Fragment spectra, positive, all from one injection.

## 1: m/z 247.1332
Masse 95.0491 Int. 584 [C6H7O+ (C9H12O2 lost)], Masse 105.0699 Int. 343 [C8H9+ (C7H10O3 lost)], Masse 119.0855 Int. 428 [C9H11+ (C6H8O3 lost)], Masse 123.0804 Int. 554, Masse 131.0855 Int. 405 [C10H11+ (C5H8O3 lost)], Masse 145.1011 Int. 491 [C11H13+ (C4H6O3 lost)], Masse 159.0804 Int. 482 [C11H11O+ (C4H8O2 lost)], Masse 159.1167 Int. 383 [C12H15+ (C3H4O3 lost)], Masse 187.1116 Int. 391 [C13H15O+ (C2H4O2 lost)], Masse 199.1116 Int. 1000 [C14H15O+ (CH4O2 lost)], Masse 201.1272 Int. 353 [C14H17O+ (CH2O2 lost)], Masse 211.1115 Int. 386 [C15H15O+ (2 H2O lost)], Masse 229.1224 Int. 388 [C15H17O2+ (H2O lost)], Masse 247.1328 Int. 906 [precursor]
The ion is C15H19O3+. Observed at 149 s.

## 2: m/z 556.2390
Masse 147.0442 Int. 137 [C9H7O2+], Masse 149.0595 Int. 90 [C9H9O2+], Masse 153.0548 Int. 66 [C8H9O3+], Masse 167.0702 Int. 388 [C9H11O3+], Masse 175.0753 Int. 489 [C11H11O2+], Masse 181.0501 Int. 70 [C9H9O4+], Masse 181.0858 Int. 458 [C10H13O3+], Masse 193.0857 Int. 77 [C11H13O3+], Masse 271.0959 Int. 88 [C16H15O4+], Masse 297.1116 Int. 67 [C18H17O4+], Masse 301.1070 Int. 241 [C17H17O5+], Masse 303.1208 Int. 109, Masse 329.1372 Int. 276 [C19H21O5+], Masse 347.1490 Int. 1000 [C19H23O6+]
Likely formula C26H34O12 ([M+NH4]+, ion C26H38NO12+). Likely class: 2-arylbenzofuran flavonoids. Observed at 149 s.

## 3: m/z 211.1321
Masse 93.0699 Int. 307 [C7H9+ (C5H10O3 lost)], Masse 95.0491 Int. 214 [C6H7O+ (C6H12O2 lost)], Masse 99.0440 Int. 1000 [C5H7O2+ (C7H12O lost)], Masse 105.0698 Int. 204 [C8H9+ (C4H10O3 lost)], Masse 107.0855 Int. 202 [C8H11+ (C4H8O3 lost)], Masse 109.0647 Int. 390 [C7H9O+ (C5H10O2 lost)], Masse 123.0803 Int. 340, Masse 133.1011 Int. 380, Masse 135.0803 Int. 401, Masse 151.1117 Int. 328 [C10H15O+ (C2H4O2 lost)], Masse 153.0909 Int. 601 [C9H13O2+ (C3H6O lost)], Masse 175.1115 Int. 238 [C12H15O+ (2 H2O lost)], Masse 193.1221 Int. 335 [C12H17O2+ (H2O lost)], Masse 211.1324 Int. 250 [precursor]
The ion is C12H19O3+. Observed at 149 s.

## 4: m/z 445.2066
Masse 111.0441 Int. 161 [C6H7O2+], Masse 119.0853 Int. 61 [C9H11+], Masse 145.1010 Int. 65 [C11H13+], Masse 147.0805 Int. 61 [C10H11O+], Masse 159.0805 Int. 85 [C11H11O+], Masse 175.0753 Int. 124 [C11H11O2+], Masse 187.1116 Int. 98 [C13H15O+], Masse 193.0859 Int. 214 [C11H13O3+], Masse 199.1113 Int. 80 [C14H15O+], Masse 211.1120 Int. 62 [C15H15O+], Masse 217.1225 Int. 58 [C14H17O2+], Masse 247.1328 Int. 188 [C15H19O3+ (C6H14O7 lost)], Masse 265.1433 Int. 1000 [C15H21O4+ (C6H12O6 lost)], Masse 283.1647 Int. 92
[M+H]+ of C21H32O10; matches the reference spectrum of CC(C=CC1(O)C2(C)COC1(C)CC(OC1OC(CO)C(O)C(O)C1O)C2)=CC(=O)O. Regioisomers cannot be ruled out by MS2. (Lipids and lipid-like molecules > Prenol lipids). Observed at 150 s.

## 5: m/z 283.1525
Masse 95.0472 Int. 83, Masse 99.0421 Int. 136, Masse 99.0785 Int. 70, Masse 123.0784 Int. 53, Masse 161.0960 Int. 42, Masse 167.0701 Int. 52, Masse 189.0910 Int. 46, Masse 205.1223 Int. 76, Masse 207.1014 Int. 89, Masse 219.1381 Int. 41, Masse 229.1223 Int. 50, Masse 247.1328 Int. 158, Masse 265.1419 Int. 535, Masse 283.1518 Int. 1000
Unknown. Observed at 151 s.

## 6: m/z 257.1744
Masse 93.0698 Int. 172 [C7H9+ (C7H16O4 lost)], Masse 95.0491 Int. 282 [C6H7O+ (C8H18O3 lost)], Masse 95.0854 Int. 164 [C7H11+ (C7H14O4 lost)], Masse 97.0648 Int. 159 [C6H9O+ (C8H16O3 lost)], Masse 99.0439 Int. 285 [C5H7O2+ (C9H18O2 lost)], Masse 109.0647 Int. 139 [C7H9O+ (C7H16O3 lost)], Masse 111.0803 Int. 1000 [C7H11O+ (C7H14O3 lost)], Masse 123.0801 Int. 154, Masse 125.0962 Int. 248, Masse 137.0958 Int. 203 [C9H13O+ (C5H12O3 lost)], Masse 149.0962 Int. 143, Masse 153.0908 Int. 168 [C9H13O2+ (C5H12O2 lost)], Masse 199.0960 Int. 641 [C10H15O4+ (C4H10 lost)], Masse 221.1171 Int. 170
The ion is C14H25O4+. Observed at 152 s.

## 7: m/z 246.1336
Masse 95.0856 Int. 75 [C7H11+ (C4H9NO5 lost)], Masse 109.1011 Int. 241 [C8H13+ (C3H7NO5 lost)], Masse 119.0854 Int. 77 [C9H11+ (C2H9NO5 lost)], Masse 141.0909 Int. 75 [C8H13O2+ (C3H7NO3 lost)], Masse 154.1225 Int. 664 [C9H16NO+ (C2H4O4 lost)], Masse 165.0906 Int. 114 [C10H13O2+ (CH7NO3 lost)], Masse 169.0858 Int. 1000 [C9H13O3+ (C2H7NO2 lost)], Masse 183.1018 Int. 372 [C10H15O3+ (CH5NO2 lost)], Masse 186.0637 Int. 76, Masse 188.0784 Int. 132, Masse 193.0858 Int. 88 [C11H13O3+ (2 H2O + NH3 lost)], Masse 211.0964 Int. 147 [C11H15O4+ (H2O + NH3 lost)], Masse 228.1597 Int. 157, Masse 229.1069 Int. 245 [C11H17O5+ (NH3 lost)]
The ion is C11H20NO5+. Observed at 153 s.

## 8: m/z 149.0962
Masse 79.0544 Int. 109 [C6H7+ (C4H6O lost)], Masse 91.0542 Int. 321 [C7H7+ (C3H6O lost)], Masse 93.0699 Int. 589 [C7H9+ (C3H4O lost)], Masse 95.0490 Int. 95 [C6H7O+ (C4H6 lost)], Masse 103.0542 Int. 68 [C8H7+ (C2H6O lost)], Masse 105.0335 Int. 500 [C7H5O+ (C3H8 lost)], Masse 105.0699 Int. 102 [C8H9+ (C2H4O lost)], Masse 107.0491 Int. 467 [C7H7O+ (C3H6 lost)], Masse 107.0855 Int. 448 [C8H11+ (C2H2O lost)], Masse 121.0285 Int. 78, Masse 121.0647 Int. 808 [C8H9O+ (C2H4 lost)], Masse 121.1011 Int. 198, Masse 131.0855 Int. 350 [C10H11+ (H2O lost)], Masse 149.0960 Int. 1000 [precursor]
The ion is C10H13O+. Observed at 153 s.

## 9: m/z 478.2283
Masse 85.0285 Int. 474 [C4H5O2+], Masse 87.0441 Int. 509 [C4H7O2+], Masse 97.0284 Int. 716 [C5H5O2+], Masse 107.0491 Int. 1000 [C7H7O+], Masse 115.0389 Int. 868 [C5H7O3+], Masse 131.0490 Int. 126 [C9H7O+], Masse 133.0494 Int. 577 [C5H9O4+], Masse 145.0496 Int. 126 [C6H9O4+], Masse 149.0596 Int. 453 [C9H9O2+], Masse 149.0961 Int. 295 [C10H13O+], Masse 150.0761 Int. 135 [C5H12NO4+], Masse 173.0597 Int. 147 [C11H9O2+], Masse 173.0960 Int. 143 [C12H13O+], Masse 203.0700 Int. 173 [C12H11O3+]
[M+NH4]+ of C21H32O11; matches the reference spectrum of CC(CCc1ccc(O)cc1)OC1OC(COC2OCC(O)(CO)C2O)C(O)C(O)C1O. Stereochemistry is not determined. Belongs to Lipids and lipid-like molecules > Fatty Acyls. Observed at 154 s.

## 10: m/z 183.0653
Masse 95.0491 Int. 771 [C6H7O+ (C3H4O3 lost)], Masse 99.0440 Int. 65 [C5H7O2+ (C4H4O2 lost)], Masse 105.0447 Int. 31, Masse 123.0440 Int. 1000 [C7H7O2+ (C2H4O2 lost)], Masse 123.0800 Int. 34, Masse 140.0467 Int. 294 [C7H8O3+•], Masse 155.0342 Int. 40 [C7H7O4+ (C2H4 lost)], Masse 155.0702 Int. 342 [C8H11O3+ (CO lost)], Masse 165.0909 Int. 33, Masse 183.0653 Int. 142 [precursor]
Likely formula C9H10O4 ([M+H]+, ion C9H11O4+). Observed at 154 s.
Candidates for C9H10O4 [M+H]+, with the chance of each: Syringaldehyde, COc1cc(C=O)cc(OC)c1O, p=29%; 5-hydroxy-2,4-dimethoxybenzaldehyde, COc1cc(OC)c(C=O)cc1O, p=3%; 4-hydroxy-2,5-dimethoxybenzaldehyde, COc1cc(C=O)c(OC)cc1O, p=3%; none of these, p=65%

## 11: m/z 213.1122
Masse 79.0544 Int. 50 [C6H7+ (C5H10O4 lost)], Masse 83.0856 Int. 551 [C6H11+ (C5H6O4 lost)], Masse 91.0542 Int. 18, Masse 93.0699 Int. 116 [C7H9+ (C4H8O4 lost)], Masse 95.0855 Int. 90 [C7H11+ (C4H6O4 lost)], Masse 97.0648 Int. 28 [C6H9O+ (C5H8O3 lost)], Masse 111.0804 Int. 288 [C7H11O+ (C4H6O3 lost)], Masse 121.0647 Int. 83 [C8H9O+ (C3H8O3 lost)], Masse 129.0909 Int. 52 [C7H13O2+ (C4H4O2 lost)], Masse 139.0752 Int. 80 [C8H11O2+ (C3H6O2 lost)], Masse 157.0858 Int. 233 [C8H13O3+ (C3H4O lost)], Masse 175.0964 Int. 282 [C8H15O4+ (C3H2 lost)], Masse 195.0901 Int. 44, Masse 213.1120 Int. 1000 [precursor]
The ion is C11H17O4+. Observed at 156 s.

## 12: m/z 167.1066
Masse 79.0544 Int. 301 [C6H7+ (C4H8O2 lost)], Masse 81.0700 Int. 294 [C6H9+ (C4H6O2 lost)], Masse 83.0493 Int. 119 [C5H7O+ (C5H8O lost)], Masse 91.0542 Int. 119 [C7H7+ (C3H8O2 lost)], Masse 93.0699 Int. 396 [C7H9+ (C3H6O2 lost)], Masse 105.0699 Int. 125 [C8H9+ (C2H6O2 lost)], Masse 107.0855 Int. 1000 [C8H11+ (C2H4O2 lost)], Masse 109.0648 Int. 786 [C7H9O+ (C3H6O lost)], Masse 121.1011 Int. 819, Masse 123.0803 Int. 150, Masse 125.0961 Int. 281, Masse 131.0854 Int. 280 [C10H11+ (2 H2O lost)], Masse 149.0961 Int. 925 [C10H13O+ (H2O lost)], Masse 167.1066 Int. 940 [precursor]
The ion is C10H15O2+. Observed at 157 s.

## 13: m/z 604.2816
Masse 85.0285 Int. 56 [C4H5O2+], Masse 91.0388 Int. 67 [C3H7O3+], Masse 97.0285 Int. 43 [C5H5O2+], Masse 97.1012 Int. 94 [C7H13+], Masse 125.0961 Int. 234, Masse 127.0392 Int. 41 [C6H7O3+], Masse 145.0493 Int. 65 [C6H9O4+], Masse 161.0588 Int. 72 [C10H9O2+], Masse 171.1016 Int. 100 [C9H15O3+], Masse 181.0491 Int. 56 [C9H9O4+], Masse 189.1121 Int. 339 [C9H17O4+], Masse 193.0860 Int. 78 [C11H13O3+], Masse 227.1277 Int. 802 [C12H19O4+], Masse 245.1382 Int. 1000 [C12H21O5+]
Likely formula C24H42O16 ([M+NH4]+, ion C24H46NO16+). Observed at 157 s.

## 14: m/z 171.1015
Masse 79.0544 Int. 33, Masse 81.0700 Int. 93 [C6H9+ (C3H6O3 lost)], Masse 83.0493 Int. 36, Masse 83.0855 Int. 45 [C6H11+ (C3H4O3 lost)], Masse 85.0648 Int. 78 [C5H9O+ (C4H6O2 lost)], Masse 97.1011 Int. 132 [C7H13+ (C2H2O3 lost)], Masse 101.0345 Int. 67, Masse 107.0855 Int. 417 [C8H11+ (CH2O2 + H2O lost)], Masse 111.0440 Int. 81 [C6H7O2+ (C3H8O lost)], Masse 125.0960 Int. 535, Masse 143.1066 Int. 1000 [C8H15O2+ (CO lost)], Masse 153.0909 Int. 260 [C9H13O2+ (H2O lost)], Masse 171.1013 Int. 139 [precursor]
The ion is C9H15O3+. Observed at 158 s.

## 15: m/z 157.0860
Masse 83.0493 Int. 81 [C5H7O+ (C3H6O2 lost)], Masse 83.0856 Int. 1000 [C6H11+ (C2H2O3 lost)], Masse 93.0699 Int. 134 [C7H9+ (CH2O2 + H2O lost)], Masse 97.0283 Int. 71 [C5H5O2+ (C3H8O lost)], Masse 97.0648 Int. 244 [C6H9O+ (C2H4O2 lost)], Masse 99.0440 Int. 42 [C5H7O2+ (C3H6O lost)], Masse 111.0441 Int. 39, Masse 111.0804 Int. 215 [C7H11O+ (CH2O2 lost)], Masse 121.1009 Int. 49, Masse 125.0232 Int. 59, Masse 129.0699 Int. 147, Masse 139.0753 Int. 107 [C8H11O2+ (H2O lost)], Masse 141.0699 Int. 67, Masse 142.0776 Int. 851
The ion is C8H13O3+. Possibly formed in the source. Observed at 158 s.

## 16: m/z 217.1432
Masse 79.0544 Int. 426 [C6H7+ (C5H14O4 lost)], Masse 81.0700 Int. 218 [C6H9+ (C5H12O4 lost)], Masse 83.0492 Int. 67 [C5H7O+ (C6H14O3 lost)], Masse 83.0856 Int. 369 [C6H11+ (C5H10O4 lost)], Masse 97.1012 Int. 1000 [C7H13+ (C4H8O4 lost)], Masse 101.0961 Int. 31, Masse 107.0855 Int. 399 [C8H11+ (C3H10O4 lost)], Masse 125.0960 Int. 548, Masse 143.1065 Int. 65 [C8H15O2+ (C3H6O2 lost)], Masse 217.1433 Int. 921 [precursor]
The ion is C11H21O4+. Observed at 158 s.

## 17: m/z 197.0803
Masse 79.0544 Int. 73 [C6H7+ (C4H6O4 lost)], Masse 81.0700 Int. 103 [C6H9+ (C4H4O4 lost)], Masse 91.0542 Int. 170 [C7H7+ (C3H6O4 lost)], Masse 95.0491 Int. 68 [C6H7O+ (C4H6O3 lost)], Masse 109.0648 Int. 508 [C7H9O+ (C3H4O3 lost)], Masse 119.0491 Int. 51 [C8H7O+ (C2H6O3 lost)], Masse 123.0805 Int. 41, Masse 133.0283 Int. 182 [C8H5O2+ (C2H8O2 lost)], Masse 137.0596 Int. 1000 [C8H9O2+ (C2H4O2 lost)], Masse 151.0389 Int. 92 [C8H7O3+ (C2H6O lost)], Masse 165.0546 Int. 457 [C9H9O3+ (CH4O lost)], Masse 179.0705 Int. 39, Masse 179.1067 Int. 46, Masse 197.0806 Int. 163 [precursor]
The ion is C10H13O4+. Observed at 158 s.

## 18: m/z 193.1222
Masse 91.0542 Int. 80 [C7H7+ (C5H10O2 lost)], Masse 93.0699 Int. 79 [C7H9+ (C5H8O2 lost)], Masse 99.0441 Int. 135 [C5H7O2+ (C7H10 lost)], Masse 105.0699 Int. 289 [C8H9+ (C4H8O2 lost)], Masse 107.0855 Int. 84 [C8H11+ (C4H6O2 lost)], Masse 119.0855 Int. 218 [C9H11+ (C3H6O2 lost)], Masse 133.1011 Int. 1000, Masse 135.0804 Int. 77, Masse 147.1167 Int. 338 [C11H15+ (CH2O2 lost)], Masse 151.1117 Int. 85 [C10H15O+ (C2H2O lost)], Masse 157.1011 Int. 95 [C12H13+ (2 H2O lost)], Masse 165.1273 Int. 106 [C11H17O+ (CO lost)], Masse 175.1117 Int. 252 [C12H15O+ (H2O lost)], Masse 193.1222 Int. 395 [precursor]
The ion is C12H17O2+. Observed at 159 s.

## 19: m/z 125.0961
Masse 79.0544 Int. 265 [C6H7+ (C2H6O lost)], Masse 81.0700 Int. 337 [C6H9+ (C2H4O lost)], Masse 83.0492 Int. 135 [C5H7O+ (C3H6 lost)], Masse 83.0856 Int. 83 [C6H11+ (C2H2O lost)], Masse 91.0541 Int. 36 [C7H7+ (CH6O lost)], Masse 95.0491 Int. 11, Masse 95.0854 Int. 12, Masse 97.0648 Int. 67 [C6H9O+ (C2H4 lost)], Masse 97.1011 Int. 365 [C7H13+ (CO lost)], Masse 105.0698 Int. 30, Masse 107.0490 Int. 12, Masse 107.0855 Int. 259 [C8H11+ (H2O lost)], Masse 109.0647 Int. 20 [C7H9O+ (CH4 lost)], Masse 125.0960 Int. 1000
The ion is C8H13O+. Likely class: Organooxygen compounds. Possibly formed in the source. Co-elutes with scan 13, which gives this ion as a fragment: possibly formed in the source. Observed at 160 s.

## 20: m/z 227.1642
Masse 79.0543 Int. 448 [C6H7+ (C7H16O3 lost)], Masse 93.0699 Int. 156 [C7H9+ (C6H14O3 lost)], Masse 107.0855 Int. 1000 [C8H11+ (C5H12O3 lost)], Masse 109.0647 Int. 177 [C7H9O+ (C6H14O2 lost)], Masse 109.1012 Int. 157 [C8H13+ (C5H10O3 lost)], Masse 117.0695 Int. 188 [C9H9+ (C4H14O3 lost)], Masse 123.0804 Int. 372, Masse 125.0959 Int. 276, Masse 135.0803 Int. 646, Masse 151.1113 Int. 193 [C10H15O+ (C3H8O2 lost)], Masse 153.0905 Int. 184 [C9H13O2+ (C4H10O lost)], Masse 167.0701 Int. 263, Masse 191.1061 Int. 151, Masse 209.1169 Int. 431
Likely formula C13H22O3 ([M+H]+, ion C13H23O3+). Observed at 160 s.

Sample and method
Species named by the depositors: Homo sapiens
Instrument: Q Exactive
Setting: house
Material: surface swab
Extract: ethanol
Project: Homechem LCMS data
MassIVE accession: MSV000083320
